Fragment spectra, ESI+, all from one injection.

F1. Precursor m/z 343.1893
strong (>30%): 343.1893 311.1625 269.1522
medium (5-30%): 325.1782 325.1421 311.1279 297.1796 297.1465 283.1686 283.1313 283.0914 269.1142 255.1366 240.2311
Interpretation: Ion formula C21H27O4+; adduct and structure open. Retention 468 s.
Assigned peaks: 255.1366 C17H19O2+ (C4H8O2 lost); 269.1522 C18H21O2+ (C3H6O2 lost); 283.1313 C18H19O3+ (C3H8O lost); 283.1686 C19H23O2+ (C2H4O2 lost); 297.1465 C19H21O3+ (C2H6O lost); 311.1625 C20H23O3+ (CH4O lost); 325.1782 C21H25O3+ (H2O lost); 343.1893 C21H27O4+ (precursor)

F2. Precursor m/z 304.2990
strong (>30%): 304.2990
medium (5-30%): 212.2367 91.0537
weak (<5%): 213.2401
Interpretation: Benzododecinium, CCCCCCCCCCCC[N+](C)(C)Cc1ccccc1 or a close isomer (C21H38N, [M]+). Likely class: Benzene and substituted derivatives. Retention 533 s.
Ranked candidates for C21H38N [M]+: 97% Benzododecinium, CCCCCCCCCCCC[N+](C)(C)Cc1ccccc1; 3% something else
Assigned peaks: 91.0537 C7H7+; 212.2367 C14H30N+ (C7H8 lost); 304.2990 C21H38N+ (precursor)

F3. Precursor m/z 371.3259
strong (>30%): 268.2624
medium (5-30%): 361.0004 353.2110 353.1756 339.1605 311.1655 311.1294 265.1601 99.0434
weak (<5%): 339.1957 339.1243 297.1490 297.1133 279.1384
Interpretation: Ion formula C21H43N2O3+; adduct and structure open. Retention 515 s.
Ranked candidates for C21H42N2O3 [M+H]+: 30% Myristamidopropyl betaine, CCCCCCCCCCCCCC(=O)NCCC[N+](C)(C)CC(=O)[O-]; 70% something else
Assigned peaks: 99.0434 C5H7O2+; 268.2624 C17H34NO+

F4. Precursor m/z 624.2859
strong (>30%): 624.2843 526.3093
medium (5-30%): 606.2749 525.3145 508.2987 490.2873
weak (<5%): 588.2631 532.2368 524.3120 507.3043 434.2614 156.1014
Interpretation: Precursor ion composition C36H44ClFNO5+; no structure assigned. Retention 562 s.
Assigned peaks: 156.1014 C8H14NO2+; 508.2987 C35H39FNO+; 525.3145 C36H42FO2+ (H2ClNO3 lost); 526.3093 C35H41FNO2+ (CH3ClO3 lost); 588.2631 C36H40ClFNO3+ (2 H2O lost); 606.2749 C36H42ClFNO4+ (H2O lost); 624.2843 C36H44ClFNO5+ (precursor)

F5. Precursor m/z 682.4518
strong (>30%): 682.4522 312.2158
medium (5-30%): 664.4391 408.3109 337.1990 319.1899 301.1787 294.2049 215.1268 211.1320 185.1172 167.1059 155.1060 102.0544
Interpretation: Precursor ion composition C37H64NO10+; no structure assigned. Retention 494 s.
Assigned peaks: 102.0544 C4H8NO2+; 155.1060 C9H15O2+; 167.1059 C10H15O2+; 185.1172 C10H17O3+; 211.1320 C12H19O3+; 215.1268 C11H19O4+; 294.2049 C17H28NO3+; 301.1787 C19H25O3+; 312.2158 C17H30NO4+; 319.1899 C19H27O4+; 337.1990 C19H29O5+; 408.3109 C24H42NO4+; 664.4391 C37H62NO9+ (H2O lost); 682.4522 C37H64NO10+ (precursor)

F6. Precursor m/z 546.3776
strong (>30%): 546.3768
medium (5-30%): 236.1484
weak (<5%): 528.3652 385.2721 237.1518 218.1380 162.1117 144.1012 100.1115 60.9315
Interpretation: [M+H]+ of LDGTS 22:6, C32H51NO6 (rule-based lipid annotation). Retention 539 s.
Assigned peaks: 100.1115 C6H14N+; 144.1012 C7H14NO2+; 162.1117 C7H16NO3+; 218.1380 C10H20NO4+; 236.1484 C10H22NO5+; 385.2721 C25H37O3+; 528.3652 C32H50NO5+ (H2O lost); 546.3768 C32H52NO6+ (precursor)

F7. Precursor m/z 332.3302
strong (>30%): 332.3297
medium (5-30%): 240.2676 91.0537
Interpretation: Benzyl-dimethyl-tetradecylammonium, CCCCCCCCCCCCCC[N+](C)(C)Cc1ccccc1 or a close isomer (C23H42N, [M]+). Likely class: Benzene and substituted derivatives. Retention 563 s.
Ranked candidates for C23H42N [M]+: 97% Benzyl-dimethyl-tetradecylammonium, CCCCCCCCCCCCCC[N+](C)(C)Cc1ccccc1; 3% something else
Assigned peaks: 91.0537 C7H7+; 240.2676 C16H34N+ (C7H8 lost); 332.3297 C23H42N+ (precursor)

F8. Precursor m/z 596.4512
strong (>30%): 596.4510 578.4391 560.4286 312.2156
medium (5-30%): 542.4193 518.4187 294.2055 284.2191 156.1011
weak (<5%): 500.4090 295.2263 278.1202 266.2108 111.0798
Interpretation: Ion formula C34H62NO7+; adduct and structure open. Retention 519 s.
Assigned peaks: 156.1011 C8H14NO2+; 266.2108 C16H28NO2+; 294.2055 C17H28NO3+; 295.2263 C18H31O3+; 312.2156 C17H30NO4+; 500.4090 C32H54NO3+ (C2H8O4 lost); 518.4187 C32H56NO4+ (C2H6O3 lost); 542.4193 C34H56NO4+ (3 H2O lost); 560.4286 C34H58NO5+ (2 H2O lost); 578.4391 C34H60NO6+ (H2O lost); 596.4510 C34H62NO7+ (precursor)

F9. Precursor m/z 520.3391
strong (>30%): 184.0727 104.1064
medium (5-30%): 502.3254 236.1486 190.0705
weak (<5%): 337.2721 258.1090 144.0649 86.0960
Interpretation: Fragments are those of a lysophosphatidylcholine. Mass fits LPC 18:2, C26H50NO7P, as [M+H]+. Retention 550 s.
Assigned peaks: 104.1064 C5H14NO+; 184.0727 C5H15NO4P+; 502.3254 C26H49NO6P+ (H2O lost)

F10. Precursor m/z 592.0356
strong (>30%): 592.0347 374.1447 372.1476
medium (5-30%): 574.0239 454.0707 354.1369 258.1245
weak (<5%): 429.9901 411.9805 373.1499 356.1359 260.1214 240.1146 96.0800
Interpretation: Unknown. Retention 467 s.

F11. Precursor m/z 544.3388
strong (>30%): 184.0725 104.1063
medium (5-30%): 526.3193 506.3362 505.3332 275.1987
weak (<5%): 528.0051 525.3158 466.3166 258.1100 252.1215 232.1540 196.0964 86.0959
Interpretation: Level 3: LPC 20:4 | C28H50NO7P | [M+H]+. Retention 550 s.
Assigned peaks: 86.0959 C5H12N+; 104.1063 C5H14NO+; 184.0725 C5H15NO4P+; 275.1987 C18H27O2+

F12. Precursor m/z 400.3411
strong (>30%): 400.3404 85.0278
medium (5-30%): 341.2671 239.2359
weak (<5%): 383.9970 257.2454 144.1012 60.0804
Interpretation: Ion formula C23H46NO4+; adduct and structure open. Likely class: Fatty Acyls. Retention 557 s.
Assigned peaks: 60.0804 C3H10N+; 85.0278 C4H5O2+; 144.1012 C7H14NO2+; 239.2359 C16H31O+; 341.2671 C20H37O4+ (C3H9N lost); 400.3404 C23H46NO4+ (precursor)

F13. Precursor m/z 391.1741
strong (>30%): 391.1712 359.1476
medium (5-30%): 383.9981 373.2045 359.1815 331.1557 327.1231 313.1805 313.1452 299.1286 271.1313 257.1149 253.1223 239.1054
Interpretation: C21H27O7+; most likely C21H26O7 as [M+H]+. No structure assigned. Retention 466 s.
Assigned peaks: 239.1054 C16H15O2+; 253.1223 C17H17O2+; 271.1313 C17H19O3+; 359.1476 C20H23O6+ (CH4O lost); 391.1712 C21H27O7+ (precursor)

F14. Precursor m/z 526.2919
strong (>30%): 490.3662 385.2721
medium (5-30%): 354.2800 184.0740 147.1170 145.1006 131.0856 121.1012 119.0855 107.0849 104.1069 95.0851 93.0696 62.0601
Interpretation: Ion formula C27H45NO7P+; adduct and structure open. Retention 546 s.
Assigned peaks: 62.0601 C2H8NO+; 93.0696 C7H9+; 95.0851 C7H11+; 104.1069 C5H14NO+; 107.0849 C8H11+; 119.0855 C9H11+; 121.1012 C9H13+; 131.0856 C10H11+; 145.1006 C11H13+; 147.1170 C11H15+; 184.0740 C12H10NO+; 385.2721 C25H37O3+

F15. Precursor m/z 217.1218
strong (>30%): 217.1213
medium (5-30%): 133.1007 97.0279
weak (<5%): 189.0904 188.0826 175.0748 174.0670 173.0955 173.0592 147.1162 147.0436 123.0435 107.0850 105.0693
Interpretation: Ion formula C14H17O2+; adduct and structure open. Retention 516 s.
Assigned peaks: 97.0279 C5H5O2+; 105.0693 C8H9+; 107.0850 C8H11+; 123.0435 C7H7O2+ (C7H10 lost); 133.1007 C10H13+ (C4H4O2 lost); 147.0436 C9H7O2+ (C5H10 lost); 147.1162 C11H15+ (C3H2O2 lost); 173.0592 C11H9O2+ (C3H8 lost); 173.0955 C12H13O+ (C2H4O lost); 174.0670 C11H10O2+•; 175.0748 C11H11O2+ (C3H6 lost); 188.0826 C12H12O2+•; 189.0904 C12H13O2+ (C2H4 lost); 217.1213 C14H17O2+ (precursor)

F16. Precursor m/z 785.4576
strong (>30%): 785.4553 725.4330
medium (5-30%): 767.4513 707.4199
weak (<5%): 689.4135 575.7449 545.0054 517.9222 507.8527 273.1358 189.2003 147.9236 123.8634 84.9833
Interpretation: Unknown. Retention 469 s.

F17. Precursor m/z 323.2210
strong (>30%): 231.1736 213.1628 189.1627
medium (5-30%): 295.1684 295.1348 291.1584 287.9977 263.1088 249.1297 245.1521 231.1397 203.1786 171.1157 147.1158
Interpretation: Ion formula C19H31O4+; adduct and structure open. Retention 506 s.
Assigned peaks: 147.1158 C11H15+; 171.1157 C13H15+; 189.1627 C14H21+; 203.1786 C15H23+; 213.1628 C16H21+; 231.1736 C16H23O+ (C3H8O3 lost); 245.1521 C16H21O2+ (C3H10O2 lost)

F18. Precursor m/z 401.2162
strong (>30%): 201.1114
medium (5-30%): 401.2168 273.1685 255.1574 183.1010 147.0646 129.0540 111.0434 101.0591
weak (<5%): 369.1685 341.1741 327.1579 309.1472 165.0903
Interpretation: Ion formula C20H33O8+; adduct and structure open. Likely class: Carboxylic acids and derivatives. Retention 527 s.
Assigned peaks: 101.0591 C5H9O2+; 111.0434 C6H7O2+; 129.0540 C6H9O3+; 147.0646 C6H11O4+; 183.1010 C10H15O3+; 201.1114 C10H17O4+; 255.1574 C14H23O4+; 273.1685 C14H25O5+; 401.2168 C20H33O8+ (precursor)

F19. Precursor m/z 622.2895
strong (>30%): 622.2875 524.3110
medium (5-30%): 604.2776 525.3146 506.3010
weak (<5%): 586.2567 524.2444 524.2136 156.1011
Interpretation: C36H43F2NO4P+ fits the precursor and fragments; [M+H]+ of C36H42F2NO4P. Structure not assigned. Retention 562 s.
Assigned peaks: 524.3110 C36H40F2N+ (H3PO4 lost); 604.2776 C36H41F2NO3P+ (H2O lost); 622.2875 C36H43F2NO4P+ (precursor)

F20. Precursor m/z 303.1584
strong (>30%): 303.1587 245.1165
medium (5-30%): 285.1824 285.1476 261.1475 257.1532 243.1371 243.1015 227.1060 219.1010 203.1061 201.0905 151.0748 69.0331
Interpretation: Ion formula C18H23O4+; adduct and structure open. Retention 471 s.
Assigned peaks: 69.0331 C4H5O+; 151.0748 C9H11O2+; 201.0905 C13H13O2+; 203.1061 C13H15O2+; 219.1010 C13H15O3+ (C5H8O lost); 227.1060 C15H15O2+ (C3H8O2 lost); 243.1015 C15H15O3+ (C3H8O lost); 243.1371 C16H19O2+ (C2H4O2 lost); 245.1165 C15H17O3+ (C3H6O lost); 257.1532 C17H21O2+ (CH2O2 lost); 261.1475 C16H21O3+ (C2H2O lost); 285.1476 C18H21O3+ (H2O lost); 303.1587 C18H23O4+ (precursor)

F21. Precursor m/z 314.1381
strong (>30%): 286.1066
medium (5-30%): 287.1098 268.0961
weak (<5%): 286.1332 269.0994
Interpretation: C18H19NO4, seen as [M+H]+; assigned to Coumarin 314, CCOC(=O)c1cc2cc3c4c(c2oc1=O)CCCN4CCC3. Likely class: Coumarins and derivatives. Retention 511 s.
Ranked candidates for C18H19NO4 [M+H]+: 90% Coumarin 314, CCOC(=O)c1cc2cc3c4c(c2oc1=O)CCCN4CCC3; 10% something else
Assigned peaks: 268.0961 C16H14NO3+ (C2H6O lost); 286.1066 C16H16NO4+ (C2H4 lost)

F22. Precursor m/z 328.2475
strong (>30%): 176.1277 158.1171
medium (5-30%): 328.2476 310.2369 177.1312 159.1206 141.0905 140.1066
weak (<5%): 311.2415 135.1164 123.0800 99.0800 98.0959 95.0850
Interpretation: Level 2: C18H33NO4 | [M+H]+ | CC(C)CC1NC(=O)CCCCCCCC(C)OC(=O)CC1O. Retention 481 s.
Assigned peaks: 123.0800 C8H11O+; 135.1164 C10H15+; 140.1066 C8H14NO+; 158.1171 C8H16NO2+; 176.1277 C8H18NO3+; 310.2369 C18H32NO3+ (H2O lost); 328.2476 C18H34NO4+ (precursor)

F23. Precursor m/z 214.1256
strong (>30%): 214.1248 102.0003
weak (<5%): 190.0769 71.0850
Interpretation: C11H19NOS, seen as [M+H]+; assigned to Octhilinone, CCCCCCCCn1sccc1=O. Retention 505 s.
Ranked candidates for C11H19NOS [M+H]+: 96% Octhilinone, CCCCCCCCn1sccc1=O; 4% something else
Assigned peaks: 71.0850 C5H11+ (piece *CCCCC); 102.0003 C3H4NOS+; 214.1248 C11H20NOS+ (precursor)

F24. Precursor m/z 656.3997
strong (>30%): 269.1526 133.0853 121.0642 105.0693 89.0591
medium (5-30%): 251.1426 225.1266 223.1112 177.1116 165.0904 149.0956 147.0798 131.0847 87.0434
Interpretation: C34H58NO11+; most likely C34H54O11 as [M+NH4]+. No structure assigned. Retention 525 s.
Ranked candidates for C34H54O11 [M+NH4]+: 8% CC(c1ccccc1)c1ccc(OCCOCCOCCOCCOCCOCCOCCOCCOCCOCCO)cc1 (in silico); 3% CC(c1ccccc1)c1ccccc1OCCOCCOCCOCCOCCOCCOCCOCCOCCOCCO (in silico); 89% something else
Assigned peaks: 87.0434 C4H7O2+; 89.0591 C4H9O2+; 105.0693 C8H9+; 121.0642 C8H9O+; 131.0847 C10H11+; 133.0853 C6H13O3+; 147.0798 C10H11O+; 149.0956 C10H13O+; 165.0904 C10H13O2+; 177.1116 C8H17O4+; 223.1112 C16H15O+; 225.1266 C16H17O+; 251.1426 C18H19O+; 269.1526 C18H21O2+

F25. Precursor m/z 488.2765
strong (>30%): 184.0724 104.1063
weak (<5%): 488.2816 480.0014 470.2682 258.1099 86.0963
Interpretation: Fragments are those of a lysophosphatidylcholine. Mass fits LPC 16:4, C24H42NO7P, as [M+H]+. Retention 474 s.
Assigned peaks: 104.1063 C5H14NO+; 184.0724 C5H15NO4P+

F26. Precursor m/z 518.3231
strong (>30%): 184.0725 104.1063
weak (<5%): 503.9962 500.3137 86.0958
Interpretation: LPC 18:3, C26H48NO7P, [M+H]+; lysophosphatidylcholine by its class-specific fragments. Double-bond position and branching are not determined. Retention 529 s.
Assigned peaks: 104.1063 C5H14NO+; 184.0725 C5H15NO4P+

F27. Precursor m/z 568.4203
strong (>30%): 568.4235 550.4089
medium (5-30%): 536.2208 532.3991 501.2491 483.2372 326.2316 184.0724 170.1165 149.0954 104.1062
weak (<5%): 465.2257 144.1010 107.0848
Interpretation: No annotation. Retention 475 s.

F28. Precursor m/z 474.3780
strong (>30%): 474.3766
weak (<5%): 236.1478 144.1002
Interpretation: Ion formula C26H52NO6+; adduct and structure open. Likely class: Carboxylic acids and derivatives. Retention 560 s.
Assigned peaks: 236.1478 C10H22NO5+; 474.3766 C26H52NO6+ (precursor)

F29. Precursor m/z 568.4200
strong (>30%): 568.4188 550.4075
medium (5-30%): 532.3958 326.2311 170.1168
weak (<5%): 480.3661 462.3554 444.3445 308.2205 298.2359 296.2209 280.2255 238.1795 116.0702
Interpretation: Best ion formula, uncertain: C32H58NO7+. Retention 473 s.
Assigned peaks: 170.1168 C9H16NO2+; 280.2255 C17H30NO2+; 298.2359 C17H32NO3+; 308.2205 C18H30NO3+; 326.2311 C18H32NO4+; 462.3554 C28H48NO4+; 480.3661 C28H50NO5+ (C4H8O2 lost); 532.3958 C32H54NO5+ (2 H2O lost); 550.4075 C32H56NO6+ (H2O lost); 568.4188 C32H58NO7+ (precursor)

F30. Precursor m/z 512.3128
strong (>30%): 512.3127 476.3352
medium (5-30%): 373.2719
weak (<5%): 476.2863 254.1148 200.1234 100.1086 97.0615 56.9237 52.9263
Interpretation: No annotation. Retention 547 s.

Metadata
Source given for the study: environmental samples
Instrument: LTQ Orbitrap Elite
Study design: Marine dissolved organic matter was collected from a pier over a diel cycle in 2022 and profiled by non-targeted LC-MS/MS in positive mode.
Setting: coastal pier, diel sampling
Extract: PPL solid-phase extraction
Material: seawater dissolved organic matter
Method: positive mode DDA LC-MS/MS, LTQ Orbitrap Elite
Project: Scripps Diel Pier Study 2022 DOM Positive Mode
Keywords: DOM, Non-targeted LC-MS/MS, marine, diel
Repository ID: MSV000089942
